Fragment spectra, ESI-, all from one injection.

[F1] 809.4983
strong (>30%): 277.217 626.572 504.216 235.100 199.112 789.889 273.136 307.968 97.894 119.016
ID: Unassigned. CE 27.5.

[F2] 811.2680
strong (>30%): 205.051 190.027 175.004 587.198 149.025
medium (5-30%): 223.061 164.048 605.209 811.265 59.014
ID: Ion formula C37H47O20-; adduct and structure open. Estimated probability 0.97. CE 27.5.
Peaks: 59.014 C2H3O2-; 149.025 C8H5O3-; 164.048 C9H8O3-•; 190.027 C10H6O4-•; 205.051 C11H9O4-; 223.061 C11H11O5-; 587.198 C26H35O15-; 605.209 C26H37O16-; 811.265 C37H47O20- precursor

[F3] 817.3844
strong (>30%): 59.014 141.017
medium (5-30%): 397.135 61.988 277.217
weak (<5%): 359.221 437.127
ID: Unassigned. CE 27.5.

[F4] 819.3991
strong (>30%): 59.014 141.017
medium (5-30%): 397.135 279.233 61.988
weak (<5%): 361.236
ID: No confident match or formula. CE 27.5.

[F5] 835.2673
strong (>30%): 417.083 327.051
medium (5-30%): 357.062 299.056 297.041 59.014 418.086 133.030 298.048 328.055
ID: No confident match or formula. CE 27.5.

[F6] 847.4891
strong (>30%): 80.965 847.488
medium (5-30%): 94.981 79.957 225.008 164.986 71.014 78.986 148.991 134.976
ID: Unassigned. CE 27.5.

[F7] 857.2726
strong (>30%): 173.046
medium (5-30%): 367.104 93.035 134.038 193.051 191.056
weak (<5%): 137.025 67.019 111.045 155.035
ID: Not annotated. CE 27.5.

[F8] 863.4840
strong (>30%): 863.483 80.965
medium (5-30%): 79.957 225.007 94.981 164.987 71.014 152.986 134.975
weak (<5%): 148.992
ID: No confident match or formula. CE 27.5.

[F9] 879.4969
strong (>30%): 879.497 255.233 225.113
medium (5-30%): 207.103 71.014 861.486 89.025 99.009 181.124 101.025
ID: C43H75O18-; most likely C43H76O18 as [M-H]-. No structure assigned. Estimated probability 0.90. CE 27.5.
Peaks: 71.014 C3H3O2-; 89.025 C3H5O3-; 99.009 C4H3O3-; 101.025 C4H5O3-; 181.124 C11H17O2-; 207.103 C12H15O3-; 225.113 C12H17O4-; 255.233 C16H31O2-; 861.486 C43H73O17-; 879.497 C43H75O18- precursor

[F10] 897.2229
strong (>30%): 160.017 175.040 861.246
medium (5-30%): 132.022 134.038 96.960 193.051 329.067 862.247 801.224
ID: C40H46ClO21-; most likely C40H46O21 as [M+Cl]-. No structure assigned. Likely class: Carboxylic acids and derivatives. Estimated probability 0.92. CE 27.5.
Chance of each structure for C40H46O21 [M+Cl]-: COc1cc(C=CC(=O)OCC2OC(COC(C)=O)(OC3OC(COC(C)=O)C(OC(C)=O)C(O)C3OC(C)=O)C(OC(=O)C=Cc3ccc(O)c(OC)c3)C2O)ccc1O (0.10); COc1cc(C=CC(=O)OCC2OC(COC(C)=O)(OC3OC(COC(C)=O)C(OC(C)=O)C(OC(C)=O)C3O)C(OC(=O)C=Cc3ccc(O)c(OC)c3)C2O)ccc1O (0.08); COc1cc(C=CC(=O)OCC2OC(COC(C)=O)(OC3OC(COC(C)=O)C(O)C(OC(C)=O)C3OC(C)=O)C(OC(=O)C=Cc3ccc(O)c(OC)c3)C2O)ccc1O (0.07); something else (0.75)
Peaks: 134.038 C8H6O2-•; 175.040 C10H7O3-; 193.051 C10H9O4-; 329.067 C17H13O7-; 801.224 C38H41O19-; 861.246 C40H45O21-

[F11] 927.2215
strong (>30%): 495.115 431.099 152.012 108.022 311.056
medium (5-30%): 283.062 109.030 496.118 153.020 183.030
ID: No annotation. CE 27.5.

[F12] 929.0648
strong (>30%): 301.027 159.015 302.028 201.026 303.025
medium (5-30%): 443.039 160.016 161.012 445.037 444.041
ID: Not annotated. CE 27.5.

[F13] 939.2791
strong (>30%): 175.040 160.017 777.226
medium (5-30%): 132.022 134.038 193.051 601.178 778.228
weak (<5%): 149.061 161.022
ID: C42H51O24-; most likely C42H52O24 as [M-H]-. No structure assigned. Likely class: Carboxylic acids and derivatives. Estimated probability 0.97. CE 27.5.
Peaks: 134.038 C8H6O2-•; 149.061 C9H9O2-; 175.040 C10H7O3-; 193.051 C10H9O4-; 601.178 C26H33O16-; 777.226 C36H41O19-

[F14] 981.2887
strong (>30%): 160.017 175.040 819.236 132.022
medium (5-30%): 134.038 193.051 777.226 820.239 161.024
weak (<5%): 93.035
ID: C44H53O25-; most likely C44H54O25 as [M-H]-. No structure assigned. Likely class: Carboxylic acids and derivatives. Estimated probability 0.96. CE 27.5.
Peaks: 93.035 C6H5O-; 134.038 C8H6O2-•; 161.024 C9H5O3-; 175.040 C10H7O3-; 193.051 C10H9O4-; 777.226 C36H41O19-; 819.236 C38H43O20-

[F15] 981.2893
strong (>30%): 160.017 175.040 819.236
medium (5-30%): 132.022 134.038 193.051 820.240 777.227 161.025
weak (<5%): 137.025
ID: C44H53O25-; most likely C44H54O25 as [M-H]-. No structure assigned. Likely class: Carboxylic acids and derivatives. Estimated probability 0.96. CE 27.5.
Peaks: 134.038 C8H6O2-•; 137.025 C7H5O3-; 161.025 C9H5O3-; 175.040 C10H7O3-; 193.051 C10H9O4-; 777.227 C36H41O19-; 819.236 C38H43O20-

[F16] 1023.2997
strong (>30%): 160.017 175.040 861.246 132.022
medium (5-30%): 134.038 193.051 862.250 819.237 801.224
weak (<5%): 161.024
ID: C46H55O26-; most likely C46H56O26 as [M-H]-. No structure assigned. Likely class: Carboxylic acids and derivatives. Estimated probability 0.94. CE 27.5.
Peaks: 134.038 C8H6O2-•; 161.024 C9H5O3-; 175.040 C10H7O3-; 193.051 C10H9O4-; 801.224 C38H41O19-; 819.237 C38H43O20-; 861.246 C40H45O21-

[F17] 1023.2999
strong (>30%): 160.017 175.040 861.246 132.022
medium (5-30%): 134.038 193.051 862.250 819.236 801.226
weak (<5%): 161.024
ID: C46H55O26-; most likely C46H56O26 as [M-H]-. No structure assigned. Likely class: Carboxylic acids and derivatives. Estimated probability 0.94. CE 27.5.
Peaks: 134.038 C8H6O2-•; 161.024 C9H5O3-; 175.040 C10H7O3-; 193.051 C10H9O4-; 801.226 C38H41O19-; 819.236 C38H43O20-; 861.246 C40H45O21-

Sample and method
Organism listed for the study: Phyllostachys edulis
Instrument: Q Exactive
Dataset: Reference metabolome of Phyllostachys edulis, several tissues, redundant spectra removed
